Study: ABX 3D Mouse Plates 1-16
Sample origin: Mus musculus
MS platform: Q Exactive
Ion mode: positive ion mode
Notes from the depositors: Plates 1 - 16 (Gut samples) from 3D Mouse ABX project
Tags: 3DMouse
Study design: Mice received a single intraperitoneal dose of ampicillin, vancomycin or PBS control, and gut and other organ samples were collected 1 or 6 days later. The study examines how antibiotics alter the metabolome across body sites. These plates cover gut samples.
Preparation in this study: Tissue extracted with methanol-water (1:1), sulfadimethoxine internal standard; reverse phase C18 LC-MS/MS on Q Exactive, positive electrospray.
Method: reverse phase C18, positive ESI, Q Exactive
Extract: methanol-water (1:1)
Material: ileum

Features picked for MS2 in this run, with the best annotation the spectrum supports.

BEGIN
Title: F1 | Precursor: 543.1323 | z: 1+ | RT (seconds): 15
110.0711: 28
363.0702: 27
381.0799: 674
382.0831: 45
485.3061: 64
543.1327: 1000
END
Ion C21H28NaO15+, likely [M+Na]+ of C21H28O15; structure open.
Peaks:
  m/z 363.0702 C15H16NaO9+
  m/z 381.0799 C15H18NaO10+
  m/z 543.1327 C21H28NaO15+ precursor

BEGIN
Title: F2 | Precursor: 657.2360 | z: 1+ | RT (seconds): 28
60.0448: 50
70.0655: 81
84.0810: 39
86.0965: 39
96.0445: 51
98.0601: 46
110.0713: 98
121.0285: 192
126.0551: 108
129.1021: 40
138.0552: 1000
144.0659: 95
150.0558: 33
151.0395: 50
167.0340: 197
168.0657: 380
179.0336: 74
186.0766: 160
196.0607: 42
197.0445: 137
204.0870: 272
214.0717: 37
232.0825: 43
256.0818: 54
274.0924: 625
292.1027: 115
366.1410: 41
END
3'-SLN, C25H42N2O19, [M+H-H2O]+, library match (level 2). SMILES CC(=O)NC1C(O)OC(CO)C(OC2OC(CO)C(O)C(OC3(C(=O)O)CC(O)C(NC(C)=O)C(C(O)C(O)CO)O3)C2O)C1O The isomer 6'-SLN (CC(=O)NC1C(O)OC(CO)C(OC2OC(COC3(C(=O)O)CC(O)C(NC(C)=O)C(C(O)C(O)CO)O3)C(O)C(O)C2O)C1O) fits about as well.
Peaks:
  m/z 96.0445 C5H6NO+
  m/z 98.0601 C5H8NO+
  m/z 121.0285 C7H5O2+
  m/z 126.0551 C6H8NO2+
  m/z 138.0552 C7H8NO2+
  m/z 144.0659 C6H10NO3+
  m/z 151.0395 C8H7O3+
  m/z 167.0340 C8H7O4+
  m/z 168.0657 C8H10NO3+
  m/z 179.0336 C9H7O4+
  m/z 186.0766 C8H12NO4+
  m/z 196.0607 C9H10NO4+
  m/z 197.0445 C9H9O5+
  m/z 204.0870 C8H14NO5+
  m/z 214.0717 C9H12NO5+
  m/z 232.0825 C9H14NO6+
  m/z 256.0818 C11H14NO6+
  m/z 274.0924 C11H16NO7+
  m/z 292.1027 C11H18NO8+

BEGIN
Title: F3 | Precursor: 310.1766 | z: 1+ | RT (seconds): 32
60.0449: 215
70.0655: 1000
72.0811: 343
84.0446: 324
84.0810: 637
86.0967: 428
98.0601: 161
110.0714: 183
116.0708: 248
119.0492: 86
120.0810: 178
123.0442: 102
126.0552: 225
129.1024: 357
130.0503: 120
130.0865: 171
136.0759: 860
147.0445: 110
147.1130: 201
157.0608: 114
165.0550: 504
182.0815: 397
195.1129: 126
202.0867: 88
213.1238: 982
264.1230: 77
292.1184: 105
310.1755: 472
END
Composition C15H24N3O4+; not identified further. Class: Polypeptides. May be an in-source fragment.
Peaks:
  m/z 60.0449 C2H6NO+
  m/z 70.0655 C4H8N+
  m/z 72.0811 C4H10N+
  m/z 84.0446 C4H6NO+
  m/z 84.0810 C5H10N+
  m/z 86.0967 C5H12N+
  m/z 98.0601 C5H8NO+
  m/z 110.0714 C5H8N3+
  m/z 116.0708 C5H10NO2+
  m/z 119.0492 C8H7O+
  m/z 120.0810 C8H10N+
  m/z 123.0442 C7H7O2+
  m/z 126.0552 C6H8NO2+
  m/z 130.0503 C5H8NO3+
  m/z 130.0865 C6H12NO2+
  m/z 136.0759 C8H10NO+
  m/z 147.0445 C9H7O2+
  m/z 147.1130 C6H15N2O2+
  m/z 157.0608 C6H9N2O3+
  m/z 165.0550 C9H9O3+
  m/z 182.0815 C9H12NO3+
  m/z 195.1129 C10H15N2O2+
  m/z 202.0867 C12H12NO2+
  m/z 213.1238 C10H17N2O3+ loss of C5H7NO
  m/z 264.1230 C14H18NO4+ loss of CH6N2
  m/z 310.1755 C15H24N3O4+ precursor

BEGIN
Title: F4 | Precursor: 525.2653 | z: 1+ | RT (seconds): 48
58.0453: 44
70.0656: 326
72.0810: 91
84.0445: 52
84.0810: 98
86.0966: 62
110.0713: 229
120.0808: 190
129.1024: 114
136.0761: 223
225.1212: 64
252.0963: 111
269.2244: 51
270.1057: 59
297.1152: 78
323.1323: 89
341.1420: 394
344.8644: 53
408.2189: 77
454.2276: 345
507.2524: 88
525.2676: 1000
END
Ion C21H38N6NaO8+, likely [M+Na]+ of C21H38N6O8; structure open.
Peaks:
  m/z 70.0656 C4H8N+
  m/z 72.0810 C4H10N+
  m/z 84.0445 C4H6NO+
  m/z 84.0810 C5H10N+
  m/z 86.0966 C5H12N+
  m/z 110.0713 C5H8N3+
  m/z 120.0808 C8H10N+
  m/z 136.0761 C8H10NO+
  m/z 225.1212 C9H18N2NaO3+
  m/z 252.0963 C9H15N3NaO4+
  m/z 297.1152 C7H17N6O7+
  m/z 454.2276 C18H33N5NaO7+ loss of C3H5NO
  m/z 507.2524 C21H36N6NaO7+ loss of H2O
  m/z 525.2676 C21H38N6NaO8+ precursor

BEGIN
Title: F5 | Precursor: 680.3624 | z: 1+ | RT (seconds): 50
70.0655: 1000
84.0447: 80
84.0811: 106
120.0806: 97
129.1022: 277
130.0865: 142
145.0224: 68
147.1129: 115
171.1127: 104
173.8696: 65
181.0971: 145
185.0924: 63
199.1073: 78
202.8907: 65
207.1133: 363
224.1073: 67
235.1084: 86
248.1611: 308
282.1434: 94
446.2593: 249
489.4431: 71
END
Ion C31H50N7O10+, likely [M+H]+ of C31H49N7O10; structure open. Class: Polypeptides.
Chance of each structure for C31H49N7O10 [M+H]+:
  CC(O)C(NC(=O)C(NC(=O)C1CCCN1C(=O)C(Cc1ccccc1)NC(=O)C(N)CO)C(C)O)C(=O)NC(CCCCN)C(=O)O (in silico) (19%)
  not listed (81%)
Peaks:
  m/z 70.0655 C4H8N+
  m/z 84.0447 C4H6NO+
  m/z 84.0811 C5H10N+
  m/z 120.0806 C8H10N+
  m/z 130.0865 C6H12NO2+
  m/z 147.1129 C6H15N2O2+
  m/z 171.1127 C8H15N2O2+
  m/z 181.0971 C9H13N2O2+
  m/z 185.0924 C8H13N2O3+
  m/z 199.1073 C9H15N2O3+
  m/z 207.1133 C11H15N2O2+
  m/z 224.1073 C15H14NO+
  m/z 235.1084 C12H15N2O3+

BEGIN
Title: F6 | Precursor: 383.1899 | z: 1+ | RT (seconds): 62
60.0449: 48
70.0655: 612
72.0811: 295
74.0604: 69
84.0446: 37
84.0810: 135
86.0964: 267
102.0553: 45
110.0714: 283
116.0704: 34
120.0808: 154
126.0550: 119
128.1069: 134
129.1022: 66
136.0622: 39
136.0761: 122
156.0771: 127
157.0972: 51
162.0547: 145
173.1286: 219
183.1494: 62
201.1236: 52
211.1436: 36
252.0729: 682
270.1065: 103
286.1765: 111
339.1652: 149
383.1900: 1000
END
Ion C15H28N4NaO6+, likely [M+Na]+ of C15H28N4O6; structure open. This ion alone may not settle the call.
Peaks:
  m/z 60.0449 C2H6NO+
  m/z 70.0655 C4H8N+
  m/z 72.0811 C4H10N+
  m/z 74.0604 C3H8NO+
  m/z 84.0446 C4H6NO+
  m/z 84.0810 C5H10N+
  m/z 86.0964 C5H12N+
  m/z 102.0553 C4H8NO2+
  m/z 110.0714 C5H8N3+
  m/z 116.0704 C5H10NO2+
  m/z 120.0808 C8H10N+
  m/z 126.0550 C6H8NO2+
  m/z 128.1069 C7H14NO+
  m/z 136.0761 C8H10NO+
  m/z 156.0771 C6H10N3O2+
  m/z 157.0972 C7H13N2O2+
  m/z 162.0547 C9H8NO2+
  m/z 173.1286 C8H17N2O2+
  m/z 183.1494 C10H19N2O+
  m/z 201.1236 C9H17N2O3+
  m/z 211.1436 C11H19N2O2+
  m/z 252.0729 C9H13N2NaO5+•
  m/z 270.1065 C9H17N3NaO5+
  m/z 286.1765 C13H24N3O4+ loss of C2H4NNaO2
  m/z 383.1900 C15H28N4NaO6+ precursor

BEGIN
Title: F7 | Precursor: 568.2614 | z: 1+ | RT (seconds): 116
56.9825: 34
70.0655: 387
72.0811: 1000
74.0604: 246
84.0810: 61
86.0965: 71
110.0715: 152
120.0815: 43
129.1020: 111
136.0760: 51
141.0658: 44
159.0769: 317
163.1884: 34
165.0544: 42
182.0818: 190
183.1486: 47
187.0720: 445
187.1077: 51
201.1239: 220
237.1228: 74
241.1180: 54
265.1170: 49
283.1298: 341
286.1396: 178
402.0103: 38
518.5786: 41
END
Ion C25H38N5O10+, likely [M+H]+ of C25H37N5O10; structure open.
Chance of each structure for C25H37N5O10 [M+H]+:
  CC(C)C(NC(=O)C(CCC(=O)O)NC(=O)CN)C(=O)NC(C(=O)NC(Cc1ccc(O)cc1)C(=O)O)C(C)O (in silico) (11%)
  not listed (89%)
Peaks:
  m/z 70.0655 C4H8N+
  m/z 72.0811 C4H10N+
  m/z 74.0604 C3H8NO+
  m/z 84.0810 C5H10N+
  m/z 86.0965 C5H12N+
  m/z 110.0715 C5H8N3+
  m/z 120.0815 C8H10N+
  m/z 136.0760 C8H10NO+
  m/z 141.0658 C6H9N2O2+
  m/z 159.0769 C6H11N2O3+
  m/z 165.0544 C9H9O3+
  m/z 182.0818 C9H12NO3+
  m/z 183.1486 C10H19N2O+
  m/z 187.0720 C7H11N2O4+
  m/z 187.1077 C8H15N2O3+
  m/z 201.1239 C9H17N2O3+
  m/z 237.1228 C12H17N2O3+
  m/z 241.1180 C11H17N2O4+
  m/z 283.1298 C13H19N2O5+
  m/z 286.1396 C12H20N3O5+

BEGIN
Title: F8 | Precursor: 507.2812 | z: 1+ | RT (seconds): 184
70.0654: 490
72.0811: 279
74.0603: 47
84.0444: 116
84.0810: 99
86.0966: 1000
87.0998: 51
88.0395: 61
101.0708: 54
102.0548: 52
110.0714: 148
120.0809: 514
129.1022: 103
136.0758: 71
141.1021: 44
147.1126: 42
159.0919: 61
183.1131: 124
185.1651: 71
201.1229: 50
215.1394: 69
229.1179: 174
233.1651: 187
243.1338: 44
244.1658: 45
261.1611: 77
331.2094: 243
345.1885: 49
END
Ion C25H39N4O7+, likely [M+H]+ of C25H38N4O7; structure open.
Peaks:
  m/z 70.0654 C4H8N+
  m/z 72.0811 C4H10N+
  m/z 74.0603 C3H8NO+
  m/z 84.0444 C4H6NO+
  m/z 84.0810 C5H10N+
  m/z 86.0966 C5H12N+
  m/z 88.0395 C3H6NO2+
  m/z 101.0708 C4H9N2O+
  m/z 102.0548 C4H8NO2+
  m/z 110.0714 C5H8N3+
  m/z 120.0809 C8H10N+
  m/z 136.0758 C8H10NO+
  m/z 141.1021 C7H13N2O+
  m/z 147.1126 C6H15N2O2+
  m/z 159.0919 C10H11N2+
  m/z 183.1131 C9H15N2O2+
  m/z 185.1651 C10H21N2O+
  m/z 201.1229 C9H17N2O3+
  m/z 215.1394 C10H19N2O3+
  m/z 229.1179 C10H17N2O4+
  m/z 233.1651 C14H21N2O+
  m/z 243.1338 C11H19N2O4+
  m/z 244.1658 C11H22N3O3+
  m/z 261.1611 C15H21N2O2+

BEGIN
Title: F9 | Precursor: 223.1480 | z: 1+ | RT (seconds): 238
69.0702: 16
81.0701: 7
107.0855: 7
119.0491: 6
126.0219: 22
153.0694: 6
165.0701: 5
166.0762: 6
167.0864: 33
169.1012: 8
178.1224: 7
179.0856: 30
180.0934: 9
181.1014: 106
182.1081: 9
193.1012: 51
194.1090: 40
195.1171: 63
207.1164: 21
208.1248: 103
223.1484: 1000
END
Composition C17H19+; not identified further.
Peaks:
  m/z 69.0702 C5H9+
  m/z 81.0701 C6H9+
  m/z 107.0855 C8H11+
  m/z 153.0694 C12H9+ loss of C5H10
  m/z 165.0701 C13H9+ loss of C4H10
  m/z 167.0864 C13H11+ loss of C4H8
  m/z 169.1012 C13H13+ loss of C4H6
  m/z 179.0856 C14H11+ loss of C3H8
  m/z 181.1014 C14H13+ loss of C3H6
  m/z 193.1012 C15H13+ loss of C2H6
  m/z 194.1090 C15H14+•
  m/z 195.1171 C15H15+ loss of C2H4
  m/z 207.1164 C16H15+ loss of CH4
  m/z 208.1248 C16H16+•
  m/z 223.1484 C17H19+ precursor

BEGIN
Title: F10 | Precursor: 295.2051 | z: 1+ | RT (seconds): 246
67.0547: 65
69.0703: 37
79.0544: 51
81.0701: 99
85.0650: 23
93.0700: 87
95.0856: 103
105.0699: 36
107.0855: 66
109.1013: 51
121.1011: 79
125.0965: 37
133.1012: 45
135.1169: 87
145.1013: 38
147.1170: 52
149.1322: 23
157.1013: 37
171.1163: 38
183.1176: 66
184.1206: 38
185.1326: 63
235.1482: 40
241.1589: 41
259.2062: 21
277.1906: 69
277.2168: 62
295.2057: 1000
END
Composition C21H27O+; not identified further.
Peaks:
  m/z 67.0547 C5H7+
  m/z 69.0703 C5H9+
  m/z 79.0544 C6H7+
  m/z 81.0701 C6H9+
  m/z 85.0650 C5H9O+
  m/z 93.0700 C7H9+
  m/z 95.0856 C7H11+
  m/z 105.0699 C8H9+
  m/z 107.0855 C8H11+
  m/z 109.1013 C8H13+
  m/z 121.1011 C9H13+
  m/z 125.0965 C8H13O+
  m/z 133.1012 C10H13+
  m/z 135.1169 C10H15+
  m/z 145.1013 C11H13+
  m/z 147.1170 C11H15+
  m/z 149.1322 C11H17+
  m/z 157.1013 C12H13+
  m/z 171.1163 C13H15+
  m/z 183.1176 C14H15+
  m/z 185.1326 C14H17+
  m/z 235.1482 C18H19+ loss of C3H8O
  m/z 241.1589 C17H21O+ loss of C4H6
  m/z 295.2057 C21H27O+ precursor

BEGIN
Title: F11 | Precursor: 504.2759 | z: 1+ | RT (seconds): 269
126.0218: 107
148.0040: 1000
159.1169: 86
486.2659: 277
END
Tentative composition C26H43NNaO5S+. Class: Steroids and steroid derivatives.
Chance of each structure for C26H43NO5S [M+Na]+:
  CC(CCC(=O)NCCS(=O)(=O)O)C1CCC2C3CC=C4CC(O)CCC4(C)C3CCC12C (17%)
  not listed (83%)
Peaks:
  m/z 126.0218 C2H8NO3S+
  m/z 159.1169 C12H15+
  m/z 486.2659 C26H41NNaO4S+ loss of H2O

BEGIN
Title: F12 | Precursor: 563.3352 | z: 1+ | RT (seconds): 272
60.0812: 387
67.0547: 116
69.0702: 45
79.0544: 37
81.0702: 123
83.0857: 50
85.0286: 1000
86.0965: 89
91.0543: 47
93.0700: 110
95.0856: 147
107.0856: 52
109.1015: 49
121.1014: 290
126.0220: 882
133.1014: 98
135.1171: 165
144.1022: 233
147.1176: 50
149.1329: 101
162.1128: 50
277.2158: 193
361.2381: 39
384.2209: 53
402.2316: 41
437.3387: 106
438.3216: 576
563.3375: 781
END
Ion C27H51N2O8S+, likely [M+H]+ of C27H50N2O8S; structure open.
Chance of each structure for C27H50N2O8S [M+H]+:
  C[N+](C)(C)CC(CC(=O)[O-])OC(=O)CCCCCCCC=CCCCCCCCC(=O)NCCS(=O)(=O)O (in silico) (19%)
  not listed (81%)
Peaks:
  m/z 60.0812 C3H10N+
  m/z 67.0547 C5H7+
  m/z 69.0702 C5H9+
  m/z 81.0702 C6H9+
  m/z 83.0857 C6H11+
  m/z 85.0286 C4H5O2+
  m/z 86.0965 C5H12N+
  m/z 91.0543 C7H7+
  m/z 93.0700 C7H9+
  m/z 95.0856 C7H11+
  m/z 107.0856 C8H11+
  m/z 109.1015 C8H13+
  m/z 121.1014 C9H13+
  m/z 126.0220 C2H8NO3S+
  m/z 133.1014 C10H13+
  m/z 135.1171 C10H15+
  m/z 144.1022 C7H14NO2+
  m/z 147.1176 C11H15+
  m/z 149.1329 C11H17+
  m/z 162.1128 C7H16NO3+
  m/z 277.2158 C18H29O2+
  m/z 384.2209 C20H34NO4S+
  m/z 402.2316 C20H36NO5S+
  m/z 437.3387 C25H45N2O4+
  m/z 438.3216 C25H44NO5+
  m/z 563.3375 C27H51N2O8S+ precursor

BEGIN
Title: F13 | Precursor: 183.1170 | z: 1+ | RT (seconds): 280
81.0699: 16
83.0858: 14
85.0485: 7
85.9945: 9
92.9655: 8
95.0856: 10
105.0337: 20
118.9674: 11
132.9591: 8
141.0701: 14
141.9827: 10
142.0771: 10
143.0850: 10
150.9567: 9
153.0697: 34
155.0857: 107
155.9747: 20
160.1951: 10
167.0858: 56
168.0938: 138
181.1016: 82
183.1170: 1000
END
Composition C14H15+; not identified further.
Peaks:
  m/z 81.0699 C6H9+
  m/z 83.0858 C6H11+
  m/z 95.0856 C7H11+ loss of C7H4
  m/z 141.0701 C11H9+ loss of C3H6
  m/z 143.0850 C11H11+ loss of C3H4
  m/z 153.0697 C12H9+ loss of C2H6
  m/z 155.0857 C12H11+ loss of C2H4
  m/z 167.0858 C13H11+ loss of CH4
  m/z 168.0938 C13H12+•
  m/z 183.1170 C14H15+ precursor

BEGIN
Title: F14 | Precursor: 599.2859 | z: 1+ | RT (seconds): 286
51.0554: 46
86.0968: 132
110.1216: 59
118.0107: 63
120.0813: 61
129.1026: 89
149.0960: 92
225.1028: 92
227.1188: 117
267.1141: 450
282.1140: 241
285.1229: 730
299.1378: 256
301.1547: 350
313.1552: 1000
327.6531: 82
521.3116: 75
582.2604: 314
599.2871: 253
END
Ion C34H39N4O6+, likely [M+H]+ of C34H38N4O6; structure open.
Chance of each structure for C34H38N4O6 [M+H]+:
  C=CC1=C(C)C(=Cc2[nH]c(Cc3[nH]c(C=C4NC(=O)C(C)=C4C=C)c(C)c3CCC(=O)O)c(CCC(=O)OC)c2C)NC1=O (11%)
  C=CC1=C(C)C(=O)NC1=Cc1[nH]c(Cc2[nH]c(C=C3NC(=O)C(C)=C3C=C)c(C)c2CCC(=O)OC)c(CCC(=O)O)c1C (5%)
  C=CC1=C(C)C(=O)NC1=CC1=NC(C(C)c2[nH]c(C=C3NC(=O)C(C)=C3C=C)c(C)c2CCC(=O)O)C(CCC(=O)O)=C1C (5%)
  not listed (79%)
Peaks:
  m/z 86.0968 C5H12N+
  m/z 120.0813 C8H10N+
  m/z 149.0960 C10H13O+
  m/z 225.1028 C14H13N2O+
  m/z 227.1188 C14H15N2O+
  m/z 267.1141 C16H15N2O2+
  m/z 282.1140 C17H16NO3+
  m/z 285.1229 C16H17N2O3+
  m/z 299.1378 C14H21NO6+•
  m/z 301.1547 C17H21N2O3+
  m/z 313.1552 C18H21N2O3+
  m/z 582.2604 C34H36N3O6+ loss of NH3
  m/z 599.2871 C34H39N4O6+ precursor

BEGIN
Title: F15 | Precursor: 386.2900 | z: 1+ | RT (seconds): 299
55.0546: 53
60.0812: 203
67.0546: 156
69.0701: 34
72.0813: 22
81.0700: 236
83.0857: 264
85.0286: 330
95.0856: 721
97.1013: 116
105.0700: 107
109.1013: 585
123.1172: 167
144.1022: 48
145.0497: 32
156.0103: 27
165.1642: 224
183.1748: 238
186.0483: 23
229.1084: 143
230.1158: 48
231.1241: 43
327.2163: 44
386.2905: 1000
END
[M+H]+ of CAR 14:1;O, C21H39NO5 (rule-based lipid annotation).
Peaks:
  m/z 55.0546 C4H7+
  m/z 60.0812 C3H10N+
  m/z 67.0546 C5H7+
  m/z 69.0701 C5H9+
  m/z 81.0700 C6H9+
  m/z 83.0857 C6H11+
  m/z 85.0286 C4H5O2+
  m/z 95.0856 C7H11+
  m/z 97.1013 C7H13+
  m/z 105.0700 C8H9+
  m/z 109.1013 C8H13+
  m/z 123.1172 C9H15+
  m/z 144.1022 C7H14NO2+
  m/z 145.0497 C6H9O4+
  m/z 165.1642 C12H21+
  m/z 183.1748 C12H23O+
  m/z 229.1084 C11H17O5+
  m/z 327.2163 C18H31O5+ loss of C3H9N
  m/z 386.2905 C21H40NO5+ precursor

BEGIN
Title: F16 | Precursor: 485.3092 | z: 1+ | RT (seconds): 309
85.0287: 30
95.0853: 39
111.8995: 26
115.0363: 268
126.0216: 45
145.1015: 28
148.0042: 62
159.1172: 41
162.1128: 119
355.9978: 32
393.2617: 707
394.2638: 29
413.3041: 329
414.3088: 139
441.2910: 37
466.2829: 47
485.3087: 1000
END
Composition C24H46NaO8+; not identified further.
Peaks:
  m/z 85.0287 C4H5O2+
  m/z 95.0853 C7H11+
  m/z 115.0363 C3H8NaO3+
  m/z 145.1015 C11H13+
  m/z 159.1172 C12H15+
  m/z 393.2617 C21H38NaO5+ loss of C3H8O3
  m/z 485.3087 C24H46NaO8+ precursor

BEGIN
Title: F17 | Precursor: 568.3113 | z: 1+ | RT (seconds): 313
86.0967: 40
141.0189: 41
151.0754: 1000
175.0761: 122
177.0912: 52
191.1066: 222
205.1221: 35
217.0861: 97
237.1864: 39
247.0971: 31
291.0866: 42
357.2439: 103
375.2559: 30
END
Ion C29H46NO10+, likely [M+NH4]+ of C29H42O10; structure open.
Peaks:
  m/z 141.0189 C6H5O4+
  m/z 151.0754 C9H11O2+
  m/z 175.0761 C11H11O2+
  m/z 177.0912 C11H13O2+
  m/z 191.1066 C12H15O2+
  m/z 217.0861 C13H13O3+
  m/z 291.0866 C15H15O6+
  m/z 357.2439 C23H33O3+

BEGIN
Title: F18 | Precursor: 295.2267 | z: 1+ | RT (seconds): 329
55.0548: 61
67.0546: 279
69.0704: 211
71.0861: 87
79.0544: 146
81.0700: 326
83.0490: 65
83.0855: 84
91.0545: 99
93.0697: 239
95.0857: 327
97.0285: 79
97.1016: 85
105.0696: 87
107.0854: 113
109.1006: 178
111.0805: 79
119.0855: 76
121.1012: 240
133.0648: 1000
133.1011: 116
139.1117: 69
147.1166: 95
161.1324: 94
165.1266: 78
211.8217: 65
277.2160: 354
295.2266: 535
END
Level 3: related to FA 18:2, with +O -H2 (+13.9793 Da). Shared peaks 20, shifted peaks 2. Formula C18H30O3, [M+H]+. The formula is firmer than the structure.
Peaks:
  m/z 55.0548 C4H7+
  m/z 67.0546 C5H7+
  m/z 69.0704 C5H9+
  m/z 71.0861 C5H11+
  m/z 79.0544 C6H7+
  m/z 81.0700 C6H9+
  m/z 83.0490 C5H7O+
  m/z 83.0855 C6H11+
  m/z 91.0545 C7H7+
  m/z 93.0697 C7H9+
  m/z 95.0857 C7H11+
  m/z 97.0285 C5H5O2+
  m/z 97.1016 C7H13+
  m/z 105.0696 C8H9+
  m/z 107.0854 C8H11+
  m/z 109.1006 C8H13+
  m/z 111.0805 C7H11O+
  m/z 119.0855 C9H11+
  m/z 121.1012 C9H13+
  m/z 133.0648 C9H9O+
  m/z 133.1011 C10H13+
  m/z 147.1166 C11H15+
  m/z 161.1324 C12H17+
  m/z 295.2266 C18H31O3+ precursor

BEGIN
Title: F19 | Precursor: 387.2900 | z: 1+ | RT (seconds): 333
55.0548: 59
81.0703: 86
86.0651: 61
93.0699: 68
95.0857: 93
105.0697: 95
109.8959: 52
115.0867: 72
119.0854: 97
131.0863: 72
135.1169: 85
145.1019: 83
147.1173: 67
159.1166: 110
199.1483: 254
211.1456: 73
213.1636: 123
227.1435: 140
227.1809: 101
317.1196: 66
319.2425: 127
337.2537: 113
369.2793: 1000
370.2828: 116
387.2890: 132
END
Best structure, with high confidence: Cholic Acid, Methyl Ester, COC(=O)CCC(C)C1CCC2C3C(O)CC4CC(O)CCC4(C)C3CC(O)C12C (C25H42O5, [M+H-2H2O]+).
Chance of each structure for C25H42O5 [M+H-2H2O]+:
  Cholic Acid, Methyl Ester, COC(=O)CCC(C)C1CCC2C3C(O)CC4CC(O)CCC4(C)C3CC(O)C12C (90%)
  not listed (10%)
Peaks:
  m/z 55.0548 C4H7+
  m/z 81.0703 C6H9+
  m/z 93.0699 C7H9+
  m/z 95.0857 C7H11+
  m/z 105.0697 C8H9+
  m/z 119.0854 C9H11+
  m/z 131.0863 C10H11+
  m/z 135.1169 C10H15+
  m/z 145.1019 C11H13+
  m/z 147.1173 C11H15+
  m/z 159.1166 C12H15+
  m/z 199.1483 C15H19+
  m/z 213.1636 C16H21+
  m/z 227.1435 C16H19O+
  m/z 319.2425 C24H31+ loss of CH8O3
  m/z 337.2537 C24H33O+ loss of CH6O2
  m/z 369.2793 C25H37O2+ loss of H2O
  m/z 387.2890 C25H39O3+ precursor

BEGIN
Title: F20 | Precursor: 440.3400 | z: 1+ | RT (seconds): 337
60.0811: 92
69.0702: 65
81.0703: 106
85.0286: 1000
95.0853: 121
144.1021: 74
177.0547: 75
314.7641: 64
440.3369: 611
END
Composition C25H46NO5+; not identified further.
Peaks:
  m/z 60.0811 C3H10N+
  m/z 69.0702 C5H9+
  m/z 81.0703 C6H9+
  m/z 85.0286 C4H5O2+
  m/z 95.0853 C7H11+
  m/z 144.1021 C7H14NO2+
  m/z 177.0547 C10H9O3+
  m/z 440.3369 C25H46NO5+ precursor

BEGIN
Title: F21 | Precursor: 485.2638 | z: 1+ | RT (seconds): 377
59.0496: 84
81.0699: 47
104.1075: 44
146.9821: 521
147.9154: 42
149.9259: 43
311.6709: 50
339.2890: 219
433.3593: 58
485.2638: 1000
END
Composition C23H43NaO7P+; not identified further. This ion alone may not settle the call.
Peaks:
  m/z 59.0496 C3H7O+
  m/z 81.0699 C6H9+
  m/z 146.9821 C2H5NaO4P+
  m/z 339.2890 C21H39O3+
  m/z 485.2638 C23H43NaO7P+ precursor

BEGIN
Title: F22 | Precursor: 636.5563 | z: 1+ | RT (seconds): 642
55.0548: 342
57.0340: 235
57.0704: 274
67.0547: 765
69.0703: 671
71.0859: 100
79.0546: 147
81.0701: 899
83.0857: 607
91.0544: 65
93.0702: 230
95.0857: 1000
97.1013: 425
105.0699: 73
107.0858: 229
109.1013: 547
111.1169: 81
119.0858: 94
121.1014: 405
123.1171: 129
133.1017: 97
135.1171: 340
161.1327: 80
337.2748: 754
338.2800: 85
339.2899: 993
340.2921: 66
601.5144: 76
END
Ion C39H74NO5+, likely [M+NH4]+ of C39H70O5; structure open.
Peaks:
  m/z 55.0548 C4H7+
  m/z 57.0340 C3H5O+
  m/z 57.0704 C4H9+
  m/z 67.0547 C5H7+
  m/z 69.0703 C5H9+
  m/z 71.0859 C5H11+
  m/z 79.0546 C6H7+
  m/z 81.0701 C6H9+
  m/z 83.0857 C6H11+
  m/z 91.0544 C7H7+
  m/z 93.0702 C7H9+
  m/z 95.0857 C7H11+
  m/z 97.1013 C7H13+
  m/z 105.0699 C8H9+
  m/z 107.0858 C8H11+
  m/z 109.1013 C8H13+
  m/z 111.1169 C8H15+
  m/z 119.0858 C9H11+
  m/z 121.1014 C9H13+
  m/z 123.1171 C9H15+
  m/z 133.1017 C10H13+
  m/z 135.1171 C10H15+
  m/z 161.1327 C12H17+
  m/z 337.2748 C21H37O3+
  m/z 339.2899 C21H39O3+
